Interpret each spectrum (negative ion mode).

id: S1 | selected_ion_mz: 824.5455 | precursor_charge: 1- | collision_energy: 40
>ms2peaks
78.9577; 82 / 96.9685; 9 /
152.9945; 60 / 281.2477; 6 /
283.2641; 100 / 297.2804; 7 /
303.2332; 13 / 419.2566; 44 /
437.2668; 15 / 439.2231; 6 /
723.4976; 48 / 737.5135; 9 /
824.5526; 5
The ion is C45H79NO10P-. Class: Glycerophospholipids. Estimated probability 0.97. It comes off at 5.1 min.
Assigned peaks: 824.5526: C45H79NO10P- precursor; 723.4976: C41H72O8P-; 437.2668: C21H42O7P-; 419.2566: C21H40O6P-; 303.2332: C20H31O2-; 297.2804: C19H37O2-; 283.2641: C18H35O2-; 281.2477: C18H33O2-; 96.9685: H2O4P-

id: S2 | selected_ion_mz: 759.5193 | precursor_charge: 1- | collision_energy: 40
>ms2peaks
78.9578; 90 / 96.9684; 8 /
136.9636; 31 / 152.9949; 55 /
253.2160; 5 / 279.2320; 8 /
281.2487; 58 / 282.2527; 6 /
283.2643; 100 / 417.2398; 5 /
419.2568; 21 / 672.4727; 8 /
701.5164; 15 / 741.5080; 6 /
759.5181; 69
Likely formula C41H77O10P ([M-H]-, ion C41H76O10P-). Class: Glycerophospholipids. Estimated probability 0.94. It comes off at 5.1 min.
Assigned peaks: 759.5181: C41H76O10P- precursor; 741.5080: C41H74O9P-; 419.2568: C21H40O6P-; 417.2398: C21H38O6P-; 283.2643: C18H35O2-; 281.2487: C18H33O2-; 279.2320: C18H31O2-; 253.2160: C16H29O2-; 152.9949: C3H6O5P-; 136.9636: C2H2O5P-

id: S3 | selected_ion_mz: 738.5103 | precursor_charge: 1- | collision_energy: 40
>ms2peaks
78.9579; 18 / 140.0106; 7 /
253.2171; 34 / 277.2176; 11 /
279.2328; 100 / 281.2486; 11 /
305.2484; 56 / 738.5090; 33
phosphatidylethanolamine; PE 36:4; C41H74NO8P; [M-H]-. It comes off at 5.1 min.
Assigned peaks: 738.5090: C41H73NO8P- precursor; 305.2484: C20H33O2-; 281.2486: C18H33O2-; 279.2328: C18H31O2-; 277.2176: C18H29O2-; 253.2171: C16H29O2-; 140.0106: C2H7NO4P-

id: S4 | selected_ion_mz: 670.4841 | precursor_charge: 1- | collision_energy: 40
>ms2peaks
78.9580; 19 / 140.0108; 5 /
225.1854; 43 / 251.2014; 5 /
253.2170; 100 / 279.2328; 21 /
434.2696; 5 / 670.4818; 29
Likely formula C37H70NO7P ([M-H]-, ion C37H69NO7P-). Estimated probability 0.97. It comes off at 5.2 min.
Assigned peaks: 670.4818: C37H69NO7P- precursor; 279.2328: C18H31O2-; 253.2170: C16H29O2-; 251.2014: C16H27O2-; 225.1854: C14H25O2-; 140.0108: C2H7NO4P-; 78.9580: O3P-

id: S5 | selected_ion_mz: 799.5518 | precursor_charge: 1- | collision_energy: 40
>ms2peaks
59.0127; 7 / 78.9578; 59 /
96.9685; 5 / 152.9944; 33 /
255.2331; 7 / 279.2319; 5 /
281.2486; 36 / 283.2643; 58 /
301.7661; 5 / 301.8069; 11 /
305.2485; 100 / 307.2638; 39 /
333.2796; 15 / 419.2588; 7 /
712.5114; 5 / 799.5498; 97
Level 3: PG 38:3 | C44H81O10P | [M-H]-. It comes off at 5.2 min.
Assigned peaks: 799.5498: C44H80O10P- precursor; 419.2588: C28H35O3-; 333.2796: C22H37O2-; 307.2638: C20H35O2-; 305.2485: C20H33O2-; 283.2643: C18H35O2-; 281.2486: C18H33O2-; 279.2319: C18H31O2-; 255.2331: C16H31O2-; 96.9685: H2O4P-

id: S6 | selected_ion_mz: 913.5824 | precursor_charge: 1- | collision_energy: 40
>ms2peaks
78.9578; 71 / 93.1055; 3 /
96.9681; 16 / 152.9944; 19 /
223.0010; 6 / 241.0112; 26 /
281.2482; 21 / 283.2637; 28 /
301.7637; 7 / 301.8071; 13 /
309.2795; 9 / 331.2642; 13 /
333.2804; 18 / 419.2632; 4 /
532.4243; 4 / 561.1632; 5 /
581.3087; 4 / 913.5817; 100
Level 3: PI 40:4 | C49H87O13P | [M-H]-. It comes off at 5.2 min.
Assigned peaks: 913.5817: C49H86O13P- precursor; 581.3087: C27H50O11P-; 419.2632: C21H39O8-; 333.2804: C22H37O2-; 331.2642: C22H35O2-; 309.2795: C20H37O2-; 283.2637: C18H35O2-; 281.2482: C18H33O2-; 241.0112: C6H10O8P-; 223.0010: C6H8O7P-

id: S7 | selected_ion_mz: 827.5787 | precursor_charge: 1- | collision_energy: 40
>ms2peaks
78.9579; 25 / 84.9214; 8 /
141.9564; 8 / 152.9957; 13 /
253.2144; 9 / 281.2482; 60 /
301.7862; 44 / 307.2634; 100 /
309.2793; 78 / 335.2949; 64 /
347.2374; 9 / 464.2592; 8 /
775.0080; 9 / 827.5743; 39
[M-H]- of PG 40:3, C46H85O10P (rule-based lipid annotation). It comes off at 5.2 min.
Assigned peaks: 827.5743: C46H84O10P- precursor; 347.2374: C25H31O-; 335.2949: C22H39O2-; 309.2793: C20H37O2-; 307.2634: C20H35O2-; 281.2482: C18H33O2-; 152.9957: C3H6O5P-

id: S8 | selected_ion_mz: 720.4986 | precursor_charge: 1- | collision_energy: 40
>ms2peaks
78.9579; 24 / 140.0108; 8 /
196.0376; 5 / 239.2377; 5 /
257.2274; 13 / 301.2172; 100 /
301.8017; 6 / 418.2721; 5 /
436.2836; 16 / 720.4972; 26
Level 3: C41H72NO7P | [M-H]- | PE O-36:6 or isomer. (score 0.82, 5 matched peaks). It comes off at 5.3 min.
Assigned peaks: 720.4972: C41H71NO7P- precursor; 436.2836: C21H43NO6P-; 418.2721: C21H41NO5P-; 301.2172: C20H29O2-; 257.2274: C19H29-

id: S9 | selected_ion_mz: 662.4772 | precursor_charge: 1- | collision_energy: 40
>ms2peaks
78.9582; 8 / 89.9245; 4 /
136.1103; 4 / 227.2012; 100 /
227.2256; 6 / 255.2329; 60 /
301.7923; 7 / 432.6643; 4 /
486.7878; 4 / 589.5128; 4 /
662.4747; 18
Likely formula C35H70NO8P ([M-H]-, ion C35H69NO8P-). Estimated probability 0.97. It comes off at 5.3 min.
Assigned peaks: 662.4747: C35H69NO8P- precursor; 255.2329: C16H31O2-; 227.2012: C14H27O2-; 78.9582: O3P-

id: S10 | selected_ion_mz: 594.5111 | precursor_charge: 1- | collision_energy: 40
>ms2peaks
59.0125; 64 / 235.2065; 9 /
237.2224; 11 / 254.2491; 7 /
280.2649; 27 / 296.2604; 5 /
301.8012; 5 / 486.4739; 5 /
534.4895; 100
The ion is C36H68NO5-. Estimated probability 1.00. It comes off at 5.3 min.
Assigned peaks: 534.4895: C34H64NO3-; 280.2649: C18H34NO-; 254.2491: C16H32NO-; 237.2224: C16H29O-; 235.2065: C16H27O-

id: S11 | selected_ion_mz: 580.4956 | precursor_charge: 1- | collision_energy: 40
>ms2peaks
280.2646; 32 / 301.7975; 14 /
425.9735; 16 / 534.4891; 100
The ion is C35H66NO5-. Estimated probability 0.99. It comes off at 5.4 min.
Assigned peaks: 534.4891: C34H64NO3-; 280.2646: C18H34NO-

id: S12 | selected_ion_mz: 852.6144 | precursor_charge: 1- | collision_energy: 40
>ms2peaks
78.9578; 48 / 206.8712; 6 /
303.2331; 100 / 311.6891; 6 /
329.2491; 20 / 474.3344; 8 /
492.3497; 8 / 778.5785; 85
C46H84NO7P, seen as [M+CH3COO]-: PC O-38:5. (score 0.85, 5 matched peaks). It comes off at 5.7 min.
Assigned peaks: 474.3344: C25H49NO5P-; 329.2491: C22H33O2-; 303.2331: C20H31O2-

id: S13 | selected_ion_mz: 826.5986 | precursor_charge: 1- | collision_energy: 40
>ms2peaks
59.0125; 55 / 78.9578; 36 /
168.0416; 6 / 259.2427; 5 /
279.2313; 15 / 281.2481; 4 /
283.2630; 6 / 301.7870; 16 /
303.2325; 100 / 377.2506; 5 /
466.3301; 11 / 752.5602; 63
Likely formula C44H82NO7P ([M+CH3COO]-, ion C46H85NO9P-). Estimated probability 0.95. It comes off at 5.7 min.
Assigned peaks: 752.5602: C43H79NO7P-; 466.3301: C23H49NO6P-; 303.2325: C20H31O2-; 283.2630: C18H35O2-; 281.2481: C18H33O2-; 259.2427: C19H31-

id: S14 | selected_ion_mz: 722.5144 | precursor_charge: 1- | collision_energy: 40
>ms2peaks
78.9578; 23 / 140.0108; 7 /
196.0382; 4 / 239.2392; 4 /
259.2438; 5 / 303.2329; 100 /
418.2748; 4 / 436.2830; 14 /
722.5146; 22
The ion is C41H73NO7P-. Estimated probability 1.00. It comes off at 5.7 min.
Assigned peaks: 722.5146: C41H73NO7P- precursor; 436.2830: C21H43NO6P-; 303.2329: C20H31O2-; 196.0382: C5H11NO5P-; 140.0108: C2H7NO4P-

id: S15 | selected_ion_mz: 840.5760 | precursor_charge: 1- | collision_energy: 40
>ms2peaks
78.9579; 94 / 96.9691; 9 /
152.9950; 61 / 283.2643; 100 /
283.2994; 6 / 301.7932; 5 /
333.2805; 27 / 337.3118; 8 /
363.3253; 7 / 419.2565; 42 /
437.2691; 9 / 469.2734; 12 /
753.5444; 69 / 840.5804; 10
Fragments are those of a phosphatidylserine. Mass fits PS 18:0_22:3, C46H84NO10P, as [M-H]-. Chain lengths come from the fragments; sn-positions and double-bond positions are open. It comes off at 5.7 min.
Assigned peaks: 840.5804: C46H83NO10P- precursor; 753.5444: C43H78O8P-; 437.2691: C28H37O4-; 419.2565: C21H40O6P-; 363.3253: C24H43O2-; 337.3118: C22H41O2-; 283.2994: C19H39O-; 283.2643: C18H35O2-; 152.9950: C3H6O5P-; 96.9691: H2O4P-

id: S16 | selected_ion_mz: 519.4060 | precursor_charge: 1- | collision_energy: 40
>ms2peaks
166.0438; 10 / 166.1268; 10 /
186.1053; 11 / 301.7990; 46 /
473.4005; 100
The ion is C32H55O5-. Estimated probability 0.94. It comes off at 5.8 min.
Assigned peaks: 473.4005: C31H53O3-; 186.1053: C13H14O-•

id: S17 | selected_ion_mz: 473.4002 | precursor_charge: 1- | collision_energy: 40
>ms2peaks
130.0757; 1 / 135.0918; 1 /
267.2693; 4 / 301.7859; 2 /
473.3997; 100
The ion is C31H53O3-. Estimated probability 0.92. It comes off at 5.8 min.
Assigned peaks: 473.3997: C31H53O3- precursor; 267.2693: C18H35O-
Structure candidates for C31H54O3 [M-H]-, most likely first: octadecyl 2-[(4-hydroxyphenyl)methyl]-3,3-dimethylbutanoate, CCCCCCCCCCCCCCCCCCOC(=O)C(Cc1ccc(O)cc1)C(C)(C)C, p=22%; octadecyl 3-(3-butyl-4-hydroxyphenyl)propanoate, CCCCCCCCCCCCCCCCCCOC(=O)CCc1ccc(O)c(CCCC)c1, p=4%; octadecyl 3-(3-butan-2-yl-4-hydroxyphenyl)propanoate, CCCCCCCCCCCCCCCCCCOC(=O)CCc1ccc(O)c(C(C)CC)c1, p=3%; octadecyl 3-(2-butyl-4-hydroxyphenyl)propanoate, CCCCCCCCCCCCCCCCCCOC(=O)CCc1ccc(O)cc1CCCC, p=3%; octadecyl 3-(2-tert-butyl-4-hydroxyphenyl)propanoate, CCCCCCCCCCCCCCCCCCOC(=O)CCc1ccc(O)cc1C(C)(C)C, p=3%; none of these, p=65%

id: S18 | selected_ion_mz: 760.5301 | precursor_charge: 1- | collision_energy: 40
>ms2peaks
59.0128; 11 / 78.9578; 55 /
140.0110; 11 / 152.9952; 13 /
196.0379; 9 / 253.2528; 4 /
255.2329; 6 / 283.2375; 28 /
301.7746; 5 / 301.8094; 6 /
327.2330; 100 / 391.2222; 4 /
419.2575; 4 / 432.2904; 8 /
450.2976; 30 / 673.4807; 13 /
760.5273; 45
Likely formula C44H76NO7P ([M-H]-, ion C44H75NO7P-). Estimated probability 0.97. It comes off at 5.9 min.
Assigned peaks: 760.5273: C44H75NO7P- precursor; 450.2976: C22H45NO6P-; 419.2575: C21H40O6P-; 327.2330: C22H31O2-; 255.2329: C16H31O2-; 253.2528: C17H33O-; 196.0379: C5H11NO5P-; 152.9952: C3H6O5P-; 140.0110: C2H7NO4P-; 59.0128: C2H3O2-

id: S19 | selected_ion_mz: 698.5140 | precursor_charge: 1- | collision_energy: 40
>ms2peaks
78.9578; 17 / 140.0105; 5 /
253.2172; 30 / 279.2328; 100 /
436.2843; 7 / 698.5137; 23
The ion is C39H73NO7P-. Estimated probability 1.00. It comes off at 5.9 min.
Assigned peaks: 698.5137: C39H73NO7P- precursor; 279.2328: C18H31O2-; 253.2172: C16H29O2-

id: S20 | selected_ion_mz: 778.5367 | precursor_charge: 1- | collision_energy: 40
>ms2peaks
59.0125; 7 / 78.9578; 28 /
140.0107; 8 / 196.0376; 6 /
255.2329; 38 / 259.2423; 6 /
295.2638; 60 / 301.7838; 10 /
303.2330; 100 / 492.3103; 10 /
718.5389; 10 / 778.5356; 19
Likely formula C44H78NO8P ([M-H]-, ion C44H77NO8P-). Estimated probability 0.94. It comes off at 5.9 min.
Assigned peaks: 778.5356: C44H77NO8P- precursor; 492.3103: C24H47NO7P-; 303.2330: C20H31O2-; 295.2638: C19H35O2-; 259.2423: C19H31-; 255.2329: C16H31O2-; 196.0376: C5H11NO5P-; 140.0107: C2H7NO4P-

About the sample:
Sample origin: Homo sapiens; Rickettsia parkeri
Instrument: Thermo Q Exactive HF hybrid Orbitrap
Strain: A549
Treatment: Rickettsia parkeri infection
Material: A549 cells
Time: 4 days
Study: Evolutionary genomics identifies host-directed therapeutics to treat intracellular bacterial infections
